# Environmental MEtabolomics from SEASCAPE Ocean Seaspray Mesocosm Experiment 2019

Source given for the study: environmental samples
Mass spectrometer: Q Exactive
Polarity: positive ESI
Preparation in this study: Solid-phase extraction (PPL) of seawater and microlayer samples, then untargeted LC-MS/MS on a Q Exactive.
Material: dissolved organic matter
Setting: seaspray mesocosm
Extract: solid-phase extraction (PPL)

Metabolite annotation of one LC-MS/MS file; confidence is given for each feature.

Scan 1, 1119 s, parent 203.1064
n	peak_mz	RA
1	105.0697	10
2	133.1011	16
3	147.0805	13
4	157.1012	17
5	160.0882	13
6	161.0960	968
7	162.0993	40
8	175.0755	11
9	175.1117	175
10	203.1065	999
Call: Ion formula C13H15O2+; adduct and structure open. Estimated probability 1.00.
Peak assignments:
  m/z 161.0960 C11H13O+ (loss of C2H2O)
  m/z 175.1117 C12H15O+ (loss of CO)
  m/z 203.1065 C13H15O2+ (precursor)

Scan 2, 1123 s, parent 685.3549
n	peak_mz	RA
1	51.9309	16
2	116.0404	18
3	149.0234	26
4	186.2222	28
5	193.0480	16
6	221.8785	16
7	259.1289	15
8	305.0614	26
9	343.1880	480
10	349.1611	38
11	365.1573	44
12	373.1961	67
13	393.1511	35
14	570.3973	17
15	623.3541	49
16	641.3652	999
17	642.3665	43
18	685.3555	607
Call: Ion C36H54NaO11+, likely [M+Na]+ of C36H54O11; structure open. Estimated probability 0.93.
Peak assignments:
  m/z 343.1880 C19H28NaO4+
  m/z 365.1573 C17H26NaO7+
  m/z 623.3541 C35H52NaO8+ (loss of CH2O3)
  m/z 641.3652 C35H54NaO9+ (loss of CO2)
  m/z 685.3555 C36H54NaO11+ (precursor)

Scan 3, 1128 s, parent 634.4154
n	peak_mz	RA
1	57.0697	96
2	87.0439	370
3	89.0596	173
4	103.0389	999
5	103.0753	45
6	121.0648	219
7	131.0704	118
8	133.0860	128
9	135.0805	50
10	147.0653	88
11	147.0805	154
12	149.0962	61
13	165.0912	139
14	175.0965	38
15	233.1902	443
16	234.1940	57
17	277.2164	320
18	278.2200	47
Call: Ion C32H60NO11+, likely [M+NH4]+ of C32H56O11; structure open. Estimated probability 0.98.
Possible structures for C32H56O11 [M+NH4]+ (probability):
  9% CC(C)(C)CC(C)(C)c1ccc(OCCOCCOCCOCCOCCOCCOCCOCCOCC(=O)O)cc1 (in silico)
  6% CCCCCCCCc1ccccc1OCCOCCOCCOCCOCCOCCOCCOCCOCC(=O)O
  3% CCCCCCCCc1ccc(OCCOCCOCCOCCOCCOCCOCCOCCOCC(=O)O)cc1
  82% not listed
Peak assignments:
  m/z 57.0697 C4H9+
  m/z 87.0439 C4H7O2+
  m/z 89.0596 C4H9O2+
  m/z 103.0389 C4H7O3+
  m/z 103.0753 C5H11O2+
  m/z 121.0648 C8H9O+
  m/z 131.0704 C6H11O3+
  m/z 133.0860 C6H13O3+
  m/z 135.0805 C9H11O+
  m/z 147.0653 C6H11O4+
  m/z 147.0805 C10H11O+
  m/z 149.0962 C10H13O+
  m/z 165.0912 C10H13O2+
  m/z 233.1902 C16H25O+
  m/z 277.2164 C18H29O2+

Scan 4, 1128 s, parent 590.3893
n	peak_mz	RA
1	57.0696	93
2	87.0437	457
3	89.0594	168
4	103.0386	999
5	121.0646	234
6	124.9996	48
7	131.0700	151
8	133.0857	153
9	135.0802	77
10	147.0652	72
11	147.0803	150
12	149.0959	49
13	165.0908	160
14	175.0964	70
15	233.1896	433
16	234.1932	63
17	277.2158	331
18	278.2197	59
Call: Ion C30H56NO10+, likely [M+NH4]+ of C30H52O10; structure open. Likely class: Benzene and substituted derivatives. Estimated probability 0.97.
Possible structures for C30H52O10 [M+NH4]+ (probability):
  18% CC(C)(C)CC(C)(C)c1ccc(OCCOCCOCCOCCOCCOCCOCCOCC(=O)O)cc1 (in silico)
  7% CCCCCCCCc1ccc(OCCOCCOCCOCCOCCOCCOCCOCC(=O)O)cc1
  75% not listed
Peak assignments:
  m/z 57.0696 C4H9+
  m/z 87.0437 C4H7O2+
  m/z 89.0594 C4H9O2+
  m/z 103.0386 C4H7O3+
  m/z 121.0646 C8H9O+
  m/z 131.0700 C6H11O3+
  m/z 133.0857 C6H13O3+
  m/z 135.0802 C9H11O+
  m/z 147.0652 C6H11O4+
  m/z 147.0803 C10H11O+
  m/z 149.0959 C10H13O+
  m/z 165.0908 C10H13O2+
  m/z 175.0964 C8H15O4+
  m/z 233.1896 C16H25O+
  m/z 277.2158 C18H29O2+

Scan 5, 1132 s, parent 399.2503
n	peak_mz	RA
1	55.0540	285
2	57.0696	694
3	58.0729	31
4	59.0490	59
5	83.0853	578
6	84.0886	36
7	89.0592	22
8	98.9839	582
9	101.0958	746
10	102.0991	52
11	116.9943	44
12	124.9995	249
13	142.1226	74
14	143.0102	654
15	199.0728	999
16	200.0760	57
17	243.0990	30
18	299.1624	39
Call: Neutral formula C18H39O7P ([M+H]+); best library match Tri(butoxyethyl)phosphate, SMILES CCCCOCCOP(=O)(OCCOCCCC)OCCOCCCC.
Peak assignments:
  m/z 55.0540 C4H7+
  m/z 57.0696 C4H9+
  m/z 59.0490 C3H7O+
  m/z 83.0853 C6H11+
  m/z 89.0592 C4H9O2+
  m/z 98.9839 H4O4P+
  m/z 101.0958 C6H13O+
  m/z 124.9995 C2H6O4P+
  m/z 143.0102 C2H8O5P+
  m/z 199.0728 C6H16O5P+
  m/z 243.0990 C8H20O6P+

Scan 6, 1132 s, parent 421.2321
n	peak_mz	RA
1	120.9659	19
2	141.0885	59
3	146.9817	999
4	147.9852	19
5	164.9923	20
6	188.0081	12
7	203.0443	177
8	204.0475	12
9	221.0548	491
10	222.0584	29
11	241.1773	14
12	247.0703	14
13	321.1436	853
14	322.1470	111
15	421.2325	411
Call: Ion formula C18H39NaO7P+; adduct and structure open. Likely class: Organic phosphoric acids and derivatives. Estimated probability 1.00.
Peak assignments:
  m/z 141.0885 C6H14NaO2+
  m/z 146.9817 C2H5NaO4P+
  m/z 203.0443 C6H13NaO4P+
  m/z 221.0548 C6H15NaO5P+
  m/z 321.1436 C12H27NaO6P+
  m/z 421.2325 C18H39NaO7P+ (precursor)

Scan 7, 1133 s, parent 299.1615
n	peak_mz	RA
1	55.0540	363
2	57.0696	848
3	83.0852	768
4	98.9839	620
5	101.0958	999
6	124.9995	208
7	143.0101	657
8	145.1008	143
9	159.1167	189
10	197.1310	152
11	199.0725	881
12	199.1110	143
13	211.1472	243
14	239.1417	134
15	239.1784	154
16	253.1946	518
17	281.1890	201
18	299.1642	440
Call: Level 3: C12H27O6P | [M+H]+ | Bis(2-butoxyethyl) hydrogen phosphate or isomer | CCCCOCCOP(=O)(O)OCCOCCCC.
Peak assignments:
  m/z 55.0540 C4H7+
  m/z 57.0696 C4H9+
  m/z 83.0852 C6H11+
  m/z 98.9839 H4O4P+
  m/z 101.0958 C6H13O+
  m/z 143.0101 C2H8O5P+
  m/z 199.0725 C6H16O5P+
  m/z 299.1642 C12H28O6P+ (precursor)

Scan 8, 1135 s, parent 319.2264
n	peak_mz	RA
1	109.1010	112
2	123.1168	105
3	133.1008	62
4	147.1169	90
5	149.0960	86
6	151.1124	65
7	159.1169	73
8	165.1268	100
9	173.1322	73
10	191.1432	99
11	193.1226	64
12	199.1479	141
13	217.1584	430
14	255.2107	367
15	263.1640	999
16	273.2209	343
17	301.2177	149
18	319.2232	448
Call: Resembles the [M+H-H2O]+ spectrum of 7-hydroxy-1,4a-dimethyl-9-oxo-7-propan-2-yl-2,3,4,4b,5,6,10,10a-octahydrophenanthrene-1-carboxylic acid (CC(C)C1(O)C=C2C(=O)CC3C(C)(C(=O)O)CCCC3(C)C2CC1, m/z 317.2111); the precursor differs by +H2. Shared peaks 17, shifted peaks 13. Ion formula C20H31O3+. Treat the relationship as a lead only.
Peak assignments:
  m/z 109.1010 C8H13+
  m/z 123.1168 C9H15+
  m/z 133.1008 C10H13+
  m/z 147.1169 C11H15+
  m/z 149.0960 C10H13O+
  m/z 151.1124 C10H15O+
  m/z 159.1169 C12H15+
  m/z 165.1268 C11H17O+
  m/z 173.1322 C13H17+
  m/z 191.1432 C13H19O+
  m/z 199.1479 C15H19+
  m/z 217.1584 C15H21O+
  m/z 255.2107 C19H27+ (loss of CH2O2 + H2O)
  m/z 263.1640 C16H23O3+ (loss of C4H8)
  m/z 273.2209 C19H29O+ (loss of CH2O2)
  m/z 319.2232 C20H31O3+ (precursor)

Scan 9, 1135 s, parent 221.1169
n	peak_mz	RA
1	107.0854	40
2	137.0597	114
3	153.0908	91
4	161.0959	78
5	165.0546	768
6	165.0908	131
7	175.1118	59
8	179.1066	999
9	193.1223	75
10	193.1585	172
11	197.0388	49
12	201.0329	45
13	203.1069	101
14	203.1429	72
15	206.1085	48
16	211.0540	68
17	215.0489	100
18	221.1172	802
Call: Ion formula C13H17O3+; adduct and structure open. Estimated probability 1.00.
Peak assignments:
  m/z 107.0854 C8H11+
  m/z 137.0597 C8H9O2+ (loss of C5H8O)
  m/z 153.0908 C9H13O2+ (loss of C4H4O)
  m/z 161.0959 C11H13O+ (loss of C2H4O2)
  m/z 165.0546 C9H9O3+ (loss of C4H8)
  m/z 165.0908 C10H13O2+ (loss of C3H4O)
  m/z 175.1118 C12H15O+ (loss of CH2O2)
  m/z 179.1066 C11H15O2+ (loss of C2H2O)
  m/z 193.1223 C12H17O2+ (loss of CO)
  m/z 203.1069 C13H15O2+ (loss of H2O)
  m/z 221.1172 C13H17O3+ (precursor)

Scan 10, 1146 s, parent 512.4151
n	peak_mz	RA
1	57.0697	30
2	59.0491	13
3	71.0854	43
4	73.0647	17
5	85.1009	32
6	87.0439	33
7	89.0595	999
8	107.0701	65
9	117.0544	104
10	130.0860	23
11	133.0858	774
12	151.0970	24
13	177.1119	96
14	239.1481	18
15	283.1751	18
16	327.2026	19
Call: Ion C26H58NO8+, likely [M+NH4]+ of C26H54O8; structure open. Likely class: Organooxygen compounds. Estimated probability 0.93.
Possible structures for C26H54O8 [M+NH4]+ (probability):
  32% Dodecylheptaglycol, CCCCCCCCCCCCOCCOCCOCCOCCOCCOCCOCCO
  4% CCCCCCCCCCC(C)OCCOCCOCCOCCOCCOCCOCCO (in silico)
  64% not listed
Peak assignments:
  m/z 71.0854 C5H11+
  m/z 89.0595 C4H9O2+
  m/z 107.0701 C4H11O3+
  m/z 117.0544 C5H9O3+
  m/z 133.0858 C6H13O3+
  m/z 177.1119 C8H17O4+

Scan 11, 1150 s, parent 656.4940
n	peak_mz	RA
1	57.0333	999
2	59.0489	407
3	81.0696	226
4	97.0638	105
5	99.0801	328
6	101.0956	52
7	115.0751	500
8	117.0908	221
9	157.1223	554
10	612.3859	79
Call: Ion C33H70NO11+, likely [M+NH4]+ of C33H66O11; structure open. Likely class: Organooxygen compounds. Estimated probability 0.96.
Possible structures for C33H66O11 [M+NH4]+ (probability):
  10% C=CCOCC(C)OCC(C)OCC(C)OCC(C)OCC(C)OCC(C)OCC(C)OCC(C)OCC(C)OCC(C)O (in silico)
  8% C=CCOC(C)COC(C)COC(C)COC(C)COC(C)COC(C)COC(C)COC(C)COC(C)COC(C)CO (in silico)
  3% CCC(C)(C)C(=O)OCC(C)OCC(C)OCC(C)OCC(C)OCC(C)OCC(C)OCC(C)OCC(C)OCC(C)O
  3% C=CCOCCCOCCCOCCCOCCCOCCCOCCCOCCCOCCCOCCCOCC(C)O
  76% not listed
Peak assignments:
  m/z 57.0333 C3H5O+
  m/z 59.0489 C3H7O+
  m/z 81.0696 C6H9+
  m/z 97.0638 C6H9O+
  m/z 99.0801 C6H11O+
  m/z 101.0956 C6H13O+
  m/z 115.0751 C6H11O2+
  m/z 117.0908 C6H13O2+
  m/z 157.1223 C9H17O2+

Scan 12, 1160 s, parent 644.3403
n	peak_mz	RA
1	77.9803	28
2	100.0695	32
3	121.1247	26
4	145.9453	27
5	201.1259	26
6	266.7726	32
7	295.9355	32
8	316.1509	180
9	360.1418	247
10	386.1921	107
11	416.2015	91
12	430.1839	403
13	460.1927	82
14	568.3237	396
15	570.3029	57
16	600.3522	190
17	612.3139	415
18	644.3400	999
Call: No confident match or formula.
